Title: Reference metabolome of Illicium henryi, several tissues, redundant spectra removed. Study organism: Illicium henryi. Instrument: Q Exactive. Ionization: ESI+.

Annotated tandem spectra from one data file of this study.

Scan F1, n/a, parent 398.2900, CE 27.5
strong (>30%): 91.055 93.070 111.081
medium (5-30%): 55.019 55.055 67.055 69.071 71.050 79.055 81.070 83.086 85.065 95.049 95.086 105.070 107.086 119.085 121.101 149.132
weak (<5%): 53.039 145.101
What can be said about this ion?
Ion C22H40NO5+, likely [M+NH4]+ of C22H36O5; structure open. (p = 0.92).
Peak formulas, by exact mass: m/z 149.132 C11H17+; m/z 145.101 C11H13+; m/z 121.101 C9H13+; m/z 119.085 C9H11+; m/z 111.081 C7H11O+; m/z 107.086 C8H11+; m/z 105.070 C8H9+; m/z 95.086 C7H11+; m/z 95.049 C6H7O+; m/z 93.070 C7H9+; m/z 91.055 C7H7+; m/z 85.065 C5H9O+; m/z 83.086 C6H11+; m/z 81.070 C6H9+; m/z 79.055 C6H7+; m/z 71.050 C4H7O+; m/z 69.071 C5H9+; m/z 67.055 C5H7+; m/z 55.055 C4H7+; m/z 55.019 C3H3O+; m/z 53.039 C4H5+

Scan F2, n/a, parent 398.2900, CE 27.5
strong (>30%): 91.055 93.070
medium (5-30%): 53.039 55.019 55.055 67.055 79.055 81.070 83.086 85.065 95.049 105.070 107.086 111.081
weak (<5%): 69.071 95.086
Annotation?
Ion C22H40NO5+, likely [M+NH4]+ of C22H36O5; structure open. (p = 0.92).
Peak formulas, by exact mass: m/z 111.081 C7H11O+; m/z 107.086 C8H11+; m/z 105.070 C8H9+; m/z 95.086 C7H11+; m/z 95.049 C6H7O+; m/z 93.070 C7H9+; m/z 91.055 C7H7+; m/z 85.065 C5H9O+; m/z 83.086 C6H11+; m/z 81.070 C6H9+; m/z 79.055 C6H7+; m/z 69.071 C5H9+; m/z 67.055 C5H7+; m/z 55.055 C4H7+; m/z 55.019 C3H3O+; m/z 53.039 C4H5+

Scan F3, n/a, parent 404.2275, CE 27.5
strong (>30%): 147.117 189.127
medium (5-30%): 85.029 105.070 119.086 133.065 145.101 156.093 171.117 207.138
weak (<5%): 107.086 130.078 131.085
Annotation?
Ion C19H34NO8+, likely [M+NH4]+ of C19H30O8; structure open. Class: Prenol lipids. (p = 0.99).
Peak formulas, by exact mass: m/z 207.138 C13H19O2+ (C6H15NO6 lost); m/z 189.127 C13H17O+; m/z 171.117 C13H15+; m/z 147.117 C11H15+; m/z 145.101 C11H13+; m/z 133.065 C9H9O+; m/z 131.085 C10H11+; m/z 119.086 C9H11+; m/z 107.086 C8H11+; m/z 105.070 C8H9+; m/z 85.029 C4H5O2+

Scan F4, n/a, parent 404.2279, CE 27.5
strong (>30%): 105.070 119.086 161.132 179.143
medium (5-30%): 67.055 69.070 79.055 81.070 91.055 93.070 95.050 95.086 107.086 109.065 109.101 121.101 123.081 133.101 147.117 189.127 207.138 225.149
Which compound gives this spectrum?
Ion C19H34NO8+, likely [M+NH4]+ of C19H30O8; structure open. (p = 0.96).
Peak formulas, by exact mass: m/z 225.149 C13H21O3+ (C6H13NO5 lost); m/z 207.138 C13H19O2+ (C6H15NO6 lost); m/z 189.127 C13H17O+; m/z 179.143 C12H19O+; m/z 161.132 C12H17+; m/z 147.117 C11H15+; m/z 133.101 C10H13+; m/z 123.081 C8H11O+; m/z 121.101 C9H13+; m/z 119.086 C9H11+; m/z 109.101 C8H13+; m/z 109.065 C7H9O+; m/z 107.086 C8H11+; m/z 105.070 C8H9+; m/z 95.086 C7H11+; m/z 95.050 C6H7O+; m/z 93.070 C7H9+; m/z 91.055 C7H7+; m/z 81.070 C6H9+; m/z 79.055 C6H7+; m/z 69.070 C5H9+; m/z 67.055 C5H7+

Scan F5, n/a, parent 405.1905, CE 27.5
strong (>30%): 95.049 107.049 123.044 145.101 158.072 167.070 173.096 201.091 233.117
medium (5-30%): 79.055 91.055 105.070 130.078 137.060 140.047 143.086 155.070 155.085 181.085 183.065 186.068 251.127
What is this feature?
[M+H]+ of C22H28O7. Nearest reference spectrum Fragransin B2, COc1cc(C2OC(c3cc(OC)c(O)c(OC)c3)C(C)C2C)cc(OC)c1O; the fit is partial, so an isomer is as likely. Class: Lignans, neolignans and related compounds / Furanoid lignans.
Peak formulas, by exact mass: m/z 233.117 C14H17O3+ (C8H12O4 lost); m/z 201.091 C13H13O2+; m/z 186.068 C12H10O2+•; m/z 183.065 C9H11O4+; m/z 181.085 C10H13O3+; m/z 173.096 C12H13O+; m/z 167.070 C9H11O3+; m/z 158.072 C11H10O+•; m/z 155.070 C8H11O3+; m/z 145.101 C11H13+; m/z 143.086 C11H11+; m/z 140.047 C7H8O3+•; m/z 137.060 C8H9O2+; m/z 130.078 C10H10+•; m/z 123.044 C7H7O2+; m/z 107.049 C7H7O+; m/z 105.070 C8H9+; m/z 95.049 C6H7O+; m/z 91.055 C7H7+

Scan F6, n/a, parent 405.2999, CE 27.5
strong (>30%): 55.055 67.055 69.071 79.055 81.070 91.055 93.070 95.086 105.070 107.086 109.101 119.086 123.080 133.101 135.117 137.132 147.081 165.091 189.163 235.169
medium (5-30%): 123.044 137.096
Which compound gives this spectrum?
Ion C25H41O4+, likely [M+H]+ of C25H40O4; structure open. (p = 0.85).
Peak formulas, by exact mass: m/z 235.169 C15H23O2+ (C10H18O2 lost); m/z 189.163 C14H21+; m/z 165.091 C10H13O2+; m/z 147.081 C10H11O+; m/z 137.132 C10H17+; m/z 137.096 C9H13O+; m/z 135.117 C10H15+; m/z 133.101 C10H13+; m/z 123.080 C8H11O+; m/z 123.044 C7H7O2+; m/z 119.086 C9H11+; m/z 109.101 C8H13+; m/z 107.086 C8H11+; m/z 105.070 C8H9+; m/z 95.086 C7H11+; m/z 93.070 C7H9+; m/z 91.055 C7H7+; m/z 81.070 C6H9+; m/z 79.055 C6H7+; m/z 69.071 C5H9+; m/z 67.055 C5H7+; m/z 55.055 C4H7+

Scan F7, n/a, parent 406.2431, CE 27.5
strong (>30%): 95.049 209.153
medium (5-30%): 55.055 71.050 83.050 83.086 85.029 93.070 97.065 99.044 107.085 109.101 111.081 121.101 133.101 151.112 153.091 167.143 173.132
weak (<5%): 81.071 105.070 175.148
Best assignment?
Ion C19H36NO8+, likely [M+NH4]+ of C19H32O8; structure open. (p = 0.99).
Peak formulas, by exact mass: m/z 209.153 C13H21O2+ (C6H15NO6 lost); m/z 175.148 C13H19+; m/z 173.132 C13H17+; m/z 167.143 C11H19O+; m/z 153.091 C9H13O2+; m/z 151.112 C10H15O+; m/z 133.101 C10H13+; m/z 121.101 C9H13+; m/z 111.081 C7H11O+; m/z 109.101 C8H13+; m/z 107.085 C8H11+; m/z 105.070 C8H9+; m/z 99.044 C5H7O2+; m/z 97.065 C6H9O+; m/z 95.049 C6H7O+; m/z 93.070 C7H9+; m/z 85.029 C4H5O2+; m/z 83.086 C6H11+; m/z 83.050 C5H7O+; m/z 81.071 C6H9+; m/z 71.050 C4H7O+; m/z 55.055 C4H7+

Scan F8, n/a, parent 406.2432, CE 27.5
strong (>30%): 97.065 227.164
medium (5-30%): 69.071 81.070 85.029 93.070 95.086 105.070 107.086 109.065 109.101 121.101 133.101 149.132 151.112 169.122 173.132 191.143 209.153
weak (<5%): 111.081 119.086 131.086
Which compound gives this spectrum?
Ion C19H36NO8+, likely [M+NH4]+ of C19H32O8; structure open. (p = 0.99).
Peak formulas, by exact mass: m/z 227.164 C13H23O3+ (C6H13NO5 lost); m/z 209.153 C13H21O2+ (C6H15NO6 lost); m/z 191.143 C13H19O+; m/z 173.132 C13H17+; m/z 169.122 C10H17O2+; m/z 151.112 C10H15O+; m/z 149.132 C11H17+; m/z 133.101 C10H13+; m/z 131.086 C10H11+; m/z 121.101 C9H13+; m/z 119.086 C9H11+; m/z 111.081 C7H11O+; m/z 109.101 C8H13+; m/z 109.065 C7H9O+; m/z 107.086 C8H11+; m/z 105.070 C8H9+; m/z 97.065 C6H9O+; m/z 95.086 C7H11+; m/z 93.070 C7H9+; m/z 85.029 C4H5O2+; m/z 81.070 C6H9+; m/z 69.071 C5H9+

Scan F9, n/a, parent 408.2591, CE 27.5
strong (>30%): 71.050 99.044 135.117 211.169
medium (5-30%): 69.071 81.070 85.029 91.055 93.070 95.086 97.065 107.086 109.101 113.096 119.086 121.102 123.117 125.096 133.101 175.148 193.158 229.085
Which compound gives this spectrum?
Ion C19H38NO8+, likely [M+NH4]+ of C19H34O8; structure open. (p = 0.96).
Peak formulas, by exact mass: m/z 211.169 C13H23O2+ (C6H15NO6 lost); m/z 193.158 C13H21O+; m/z 175.148 C13H19+; m/z 135.117 C10H15+; m/z 133.101 C10H13+; m/z 125.096 C8H13O+; m/z 123.117 C9H15+; m/z 121.102 C9H13+; m/z 119.086 C9H11+; m/z 113.096 C7H13O+; m/z 109.101 C8H13+; m/z 107.086 C8H11+; m/z 99.044 C5H7O2+; m/z 97.065 C6H9O+; m/z 95.086 C7H11+; m/z 93.070 C7H9+; m/z 91.055 C7H7+; m/z 85.029 C4H5O2+; m/z 81.070 C6H9+; m/z 71.050 C4H7O+; m/z 69.071 C5H9+

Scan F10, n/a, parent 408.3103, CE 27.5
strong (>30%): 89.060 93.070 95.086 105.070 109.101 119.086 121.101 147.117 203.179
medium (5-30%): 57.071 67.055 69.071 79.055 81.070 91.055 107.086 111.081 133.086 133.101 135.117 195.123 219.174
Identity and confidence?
Ion C24H42NO4+, likely [M+NH4]+ of C24H38O4; structure open. Class: Prenol lipids. (p = 0.97).
Peak formulas, by exact mass: m/z 219.174 C15H23O+ (C9H19NO3 lost); m/z 203.179 C15H23+; m/z 147.117 C11H15+; m/z 135.117 C10H15+; m/z 133.101 C10H13+; m/z 121.101 C9H13+; m/z 119.086 C9H11+; m/z 111.081 C7H11O+; m/z 109.101 C8H13+; m/z 107.086 C8H11+; m/z 105.070 C8H9+; m/z 95.086 C7H11+; m/z 93.070 C7H9+; m/z 91.055 C7H7+; m/z 81.070 C6H9+; m/z 79.055 C6H7+; m/z 69.071 C5H9+; m/z 67.055 C5H7+; m/z 57.071 C4H9+

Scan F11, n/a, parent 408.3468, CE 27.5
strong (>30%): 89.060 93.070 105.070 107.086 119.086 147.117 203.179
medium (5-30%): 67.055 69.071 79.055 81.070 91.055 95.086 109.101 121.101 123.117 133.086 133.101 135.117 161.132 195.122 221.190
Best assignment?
Ion C25H46NO3+, likely [M+NH4]+ of C25H42O3; structure open. Class: Prenol lipids. (p = 0.99).
Peak formulas, by exact mass: m/z 221.190 C15H25O+ (C10H21NO2 lost); m/z 203.179 C15H23+; m/z 161.132 C12H17+; m/z 147.117 C11H15+; m/z 135.117 C10H15+; m/z 133.101 C10H13+; m/z 123.117 C9H15+; m/z 121.101 C9H13+; m/z 119.086 C9H11+; m/z 109.101 C8H13+; m/z 107.086 C8H11+; m/z 105.070 C8H9+; m/z 95.086 C7H11+; m/z 93.070 C7H9+; m/z 91.055 C7H7+; m/z 81.070 C6H9+; m/z 79.055 C6H7+; m/z 69.071 C5H9+; m/z 67.055 C5H7+

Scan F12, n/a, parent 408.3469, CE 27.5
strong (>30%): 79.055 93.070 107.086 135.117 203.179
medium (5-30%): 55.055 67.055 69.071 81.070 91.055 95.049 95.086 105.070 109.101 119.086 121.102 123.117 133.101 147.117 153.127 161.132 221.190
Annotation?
Ion C25H46NO3+, likely [M+NH4]+ of C25H42O3; structure open. (p = 0.96).
Peak formulas, by exact mass: m/z 221.190 C15H25O+ (C10H21NO2 lost); m/z 203.179 C15H23+; m/z 161.132 C12H17+; m/z 153.127 C10H17O+; m/z 147.117 C11H15+; m/z 135.117 C10H15+; m/z 133.101 C10H13+; m/z 123.117 C9H15+; m/z 121.102 C9H13+; m/z 119.086 C9H11+; m/z 109.101 C8H13+; m/z 107.086 C8H11+; m/z 105.070 C8H9+; m/z 95.086 C7H11+; m/z 95.049 C6H7O+; m/z 93.070 C7H9+; m/z 91.055 C7H7+; m/z 81.070 C6H9+; m/z 79.055 C6H7+; m/z 69.071 C5H9+; m/z 67.055 C5H7+; m/z 55.055 C4H7+
